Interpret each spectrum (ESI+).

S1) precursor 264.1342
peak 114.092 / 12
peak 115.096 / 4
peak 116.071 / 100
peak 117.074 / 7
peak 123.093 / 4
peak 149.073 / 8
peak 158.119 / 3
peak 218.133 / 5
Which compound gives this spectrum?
Best ion formula, uncertain: C13H18N3O3+. (p = 0.62). Eluted at 37 s.
Peak assignments: 114.092 C6H12NO+ | 116.071 C5H10NO2+ | 123.093 C7H11N2+ | 149.073 C8H9N2O+

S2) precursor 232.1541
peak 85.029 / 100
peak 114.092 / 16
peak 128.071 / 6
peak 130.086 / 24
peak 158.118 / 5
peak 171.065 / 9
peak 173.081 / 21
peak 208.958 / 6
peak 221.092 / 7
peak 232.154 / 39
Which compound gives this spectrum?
acylcarnitine; CAR 4:0; C11H21NO4; [M+H]+. Branching and the place of the chain on the backbone are not determined. Eluted at 37 s.
Peak assignments: 85.029 C4H5O2+ | 114.092 C6H12NO+ | 128.071 C6H10NO2+ | 130.086 C6H12NO2+ | 158.118 C8H16NO2+ loss of C3H6O2 | 232.154 C11H22NO4+ precursor

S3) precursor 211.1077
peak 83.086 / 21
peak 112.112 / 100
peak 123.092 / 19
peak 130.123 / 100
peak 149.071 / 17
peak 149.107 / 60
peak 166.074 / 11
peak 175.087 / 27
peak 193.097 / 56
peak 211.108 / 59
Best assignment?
Likely formula C10H14N2O3 ([M+H]+, ion C10H15N2O3+). (p = 0.97). Eluted at 174 s.
Peak assignments: 83.086 C6H11+ | 112.112 C7H14N+ loss of C3HNO3 | 123.092 C7H11N2+ loss of C3H4O3 | 149.071 C8H9N2O+ loss of C2H6O2 | 149.107 C9H13N2+ loss of CH2O3 | 175.087 C10H11N2O+ loss of 2 H2O | 193.097 C10H13N2O2+ loss of H2O | 211.108 C10H15N2O3+ precursor

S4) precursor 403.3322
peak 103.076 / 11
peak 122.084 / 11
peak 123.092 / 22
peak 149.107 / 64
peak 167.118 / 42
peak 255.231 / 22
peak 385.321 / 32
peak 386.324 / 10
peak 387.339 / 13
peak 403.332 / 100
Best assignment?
Best ion formula, uncertain: C25H43N2O2+. (p = 0.52). Eluted at 445 s.
Peak assignments: 103.076 C5H11O2+ | 123.092 C7H11N2+ | 149.107 C9H13N2+ | 167.118 C9H15N2O+ | 255.231 C16H31O2+ | 385.321 C25H41N2O+ loss of H2O | 403.332 C25H43N2O2+ precursor

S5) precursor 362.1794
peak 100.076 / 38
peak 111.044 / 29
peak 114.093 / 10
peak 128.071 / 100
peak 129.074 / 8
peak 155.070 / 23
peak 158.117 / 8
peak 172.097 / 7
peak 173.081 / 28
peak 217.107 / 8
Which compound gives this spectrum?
Likely formula C16H27NO8 ([M+H]+, ion C16H28NO8+). (p = 0.98). Eluted at 165 s.
Peak assignments: 100.076 C5H10NO+ | 111.044 C6H7O2+ | 114.093 C6H12NO+ | 128.071 C6H10NO2+ | 158.117 C8H16NO2+ | 172.097 C8H14NO3+ | 217.107 C10H17O5+

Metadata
Source: Homo sapiens
Acquired on: Q Exactive
Study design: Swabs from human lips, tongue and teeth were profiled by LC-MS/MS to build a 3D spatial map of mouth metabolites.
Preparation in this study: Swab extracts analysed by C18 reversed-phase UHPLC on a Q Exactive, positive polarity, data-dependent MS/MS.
Material: mouth swab
Method: C18 RP-UHPLC, Q Exactive, positive mode
Data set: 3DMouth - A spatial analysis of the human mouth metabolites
Keywords: Human, Swab, Mouth, Teeth
